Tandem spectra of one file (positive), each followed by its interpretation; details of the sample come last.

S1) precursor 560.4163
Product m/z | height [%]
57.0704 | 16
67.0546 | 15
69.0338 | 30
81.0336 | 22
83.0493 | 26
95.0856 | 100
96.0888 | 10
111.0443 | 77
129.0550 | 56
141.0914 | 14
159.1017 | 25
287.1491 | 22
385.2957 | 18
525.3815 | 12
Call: Fragment formulas: 111.0443 C6H7O2+, 95.0856 C7H11+. C30H58NO8+; most likely C30H54O8 as [M+NH4]+. No structure assigned. Elutes at 5.8 min.

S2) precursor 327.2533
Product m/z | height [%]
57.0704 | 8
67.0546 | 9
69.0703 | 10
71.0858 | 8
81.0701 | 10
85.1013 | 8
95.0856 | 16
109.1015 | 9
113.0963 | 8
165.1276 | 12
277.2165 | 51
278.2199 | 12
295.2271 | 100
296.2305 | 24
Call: Fragment formulas: 295.2271 C18H31O3+, 277.2165 C18H29O2+, 165.1276 C11H17O+, 95.0856 C7H11+. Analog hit: FA 18:1;O methyl ester | [M+H-H2O]+ | delta +31.9898 | +O2. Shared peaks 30, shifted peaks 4. Ion formula C19H35O4+. The link is tentative. Elutes at 5.4 min.

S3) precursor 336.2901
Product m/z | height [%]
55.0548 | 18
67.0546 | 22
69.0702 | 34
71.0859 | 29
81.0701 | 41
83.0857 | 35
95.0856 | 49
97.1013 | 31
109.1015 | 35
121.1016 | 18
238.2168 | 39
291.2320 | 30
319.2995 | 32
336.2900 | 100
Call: The ion is C21H38NO2+. Elutes at 5.7 min.

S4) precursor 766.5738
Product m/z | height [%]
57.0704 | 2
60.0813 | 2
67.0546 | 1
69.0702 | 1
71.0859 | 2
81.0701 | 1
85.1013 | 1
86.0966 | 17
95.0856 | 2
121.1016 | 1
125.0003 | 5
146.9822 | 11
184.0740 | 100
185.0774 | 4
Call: Assigned ions: 184.0740 C5H15NO4P+, 125.0003 C2H6O4P+, 86.0966 C5H12N+. The ion is C44H81NO7P+. Elutes at 5.6 min.

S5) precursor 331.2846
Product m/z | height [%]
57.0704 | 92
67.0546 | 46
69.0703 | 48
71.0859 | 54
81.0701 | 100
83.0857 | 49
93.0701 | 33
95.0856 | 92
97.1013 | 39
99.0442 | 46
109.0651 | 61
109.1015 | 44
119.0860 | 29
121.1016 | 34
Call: Peaks explained: 95.0856 C7H11+, 81.0701 C6H9+, 57.0704 C4H9+. C19H39O4+; most likely C19H38O4 as [M+H]+. No structure assigned. Elutes at 5.3 min.

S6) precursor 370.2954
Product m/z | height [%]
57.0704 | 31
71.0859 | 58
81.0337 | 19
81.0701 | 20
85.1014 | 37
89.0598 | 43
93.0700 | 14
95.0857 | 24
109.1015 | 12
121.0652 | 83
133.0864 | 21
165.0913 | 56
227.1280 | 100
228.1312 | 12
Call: Fragment formulas: 227.1280 C12H19O4+, 165.0913 C10H13O2+, 121.0652 C8H9O+, 71.0859 C5H11+. C21H40NO4+; most likely C21H36O4 as [M+NH4]+. No structure assigned. Elutes at 5.4 min.
Candidates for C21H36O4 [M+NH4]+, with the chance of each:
  0.30 CCCCCCC(C)(C)c1ccc(OCCOCCOCCO)cc1
  0.70 something else

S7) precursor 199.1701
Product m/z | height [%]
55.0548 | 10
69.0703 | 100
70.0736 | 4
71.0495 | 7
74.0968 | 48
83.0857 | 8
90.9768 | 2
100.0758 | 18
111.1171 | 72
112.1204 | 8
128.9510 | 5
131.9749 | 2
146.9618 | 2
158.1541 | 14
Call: Fragment formulas: 111.1171 C8H15+, 69.0703 C5H9+, 55.0548 C4H7+. C12H23O2+; most likely C12H22O2 as [M+H]+. No structure assigned. Elutes at 5.5 min.

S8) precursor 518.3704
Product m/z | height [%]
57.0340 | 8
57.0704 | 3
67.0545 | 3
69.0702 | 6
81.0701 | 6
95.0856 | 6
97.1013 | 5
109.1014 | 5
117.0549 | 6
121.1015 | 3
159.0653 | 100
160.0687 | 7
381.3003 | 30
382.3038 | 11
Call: Assigned ions: 381.3003 C23H41O4+, 159.0653 C7H11O4+, 95.0856 C7H11+, 81.0701 C6H9+, 69.0702 C5H9+, 57.0340 C3H5O+. C27H52NO8+; most likely C27H48O8 as [M+NH4]+. No structure assigned. Elutes at 5.8 min.
Candidates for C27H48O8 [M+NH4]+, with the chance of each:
  0.45 2,3-diacetyloxypropyl 12-acetyloxyoctadecanoate, CCCCCCC(CCCCCCCCCCC(=O)OCC(COC(C)=O)OC(C)=O)OC(C)=O
  0.07 1,3-diacetyloxypropan-2-yl 12-acetyloxyoctadecanoate, CCCCCCC(CCCCCCCCCCC(=O)OC(COC(C)=O)COC(C)=O)OC(C)=O
  0.06 CCCCCCCC(CCCCCCCCCC(=O)OCC(COC(C)=O)OC(C)=O)OC(C)=O
  0.04 2,3-diacetyloxypropyl 9-acetyloxyoctadecanoate, CCCCCCCCCC(CCCCCCCC(=O)OCC(COC(C)=O)OC(C)=O)OC(C)=O
  0.03 1,3-diacetyloxypropan-2-yl 10-acetyloxyoctadecanoate, CCCCCCCCC(CCCCCCCCC(=O)OC(COC(C)=O)COC(C)=O)OC(C)=O
  0.35 something else

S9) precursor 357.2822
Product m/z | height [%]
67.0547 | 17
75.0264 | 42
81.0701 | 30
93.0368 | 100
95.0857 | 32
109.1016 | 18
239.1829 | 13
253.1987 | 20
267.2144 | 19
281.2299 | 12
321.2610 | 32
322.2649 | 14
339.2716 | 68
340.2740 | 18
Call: Fragments: 339.2716 C21H39OS+, 95.0857 C7H11+, 93.0368 C3H9OS+, 75.0264 C3H7S+. Ion C21H41O2S+; neutral C21H40O2S, RDBE 2; structure open. Elutes at 5.4 min.

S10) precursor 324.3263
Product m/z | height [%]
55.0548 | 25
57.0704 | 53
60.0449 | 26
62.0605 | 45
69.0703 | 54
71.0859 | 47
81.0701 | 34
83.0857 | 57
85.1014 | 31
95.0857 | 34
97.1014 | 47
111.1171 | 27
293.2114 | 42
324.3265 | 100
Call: Fragments: 83.0857 C6H11+, 69.0703 C5H9+, 57.0704 C4H9+. The ion is C21H42NO+. Elutes at 5.4 min.

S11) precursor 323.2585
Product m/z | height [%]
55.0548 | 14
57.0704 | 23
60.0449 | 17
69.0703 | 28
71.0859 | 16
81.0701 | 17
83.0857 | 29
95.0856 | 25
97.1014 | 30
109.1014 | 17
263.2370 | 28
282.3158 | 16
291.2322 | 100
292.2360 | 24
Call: Main product ions: 291.2322 C19H31O2+, 97.1014 C7H13+, 83.0857 C6H11+. The ion is C20H35O3+. Elutes at 5.5 min.

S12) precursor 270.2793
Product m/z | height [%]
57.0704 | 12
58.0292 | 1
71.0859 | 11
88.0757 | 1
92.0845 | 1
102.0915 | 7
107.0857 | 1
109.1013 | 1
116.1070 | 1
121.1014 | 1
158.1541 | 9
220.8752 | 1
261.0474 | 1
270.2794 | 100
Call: Assigned ions: 158.1541 C9H20NO+, 71.0859 C5H11+, 57.0704 C4H9+. C17H36NO+; most likely C17H35NO as [M+H]+. No structure assigned. Elutes at 5.7 min.
Candidates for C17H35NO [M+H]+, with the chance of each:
  0.28 N,N-bis(2-ethylhexyl)formamide, CCCCC(CC)CN(C=O)CC(CC)CCCC
  0.06 N,N-dioctylformamide, CCCCCCCCN(C=O)CCCCCCCC
  0.04 N-octylnonanamide, CCCCCCCCNC(=O)CCCCCCCC
  0.62 something else

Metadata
Source: Mus musculus
Mass spectrometer: Q Exactive
Material: blood plasma
Time: 10 weeks
Data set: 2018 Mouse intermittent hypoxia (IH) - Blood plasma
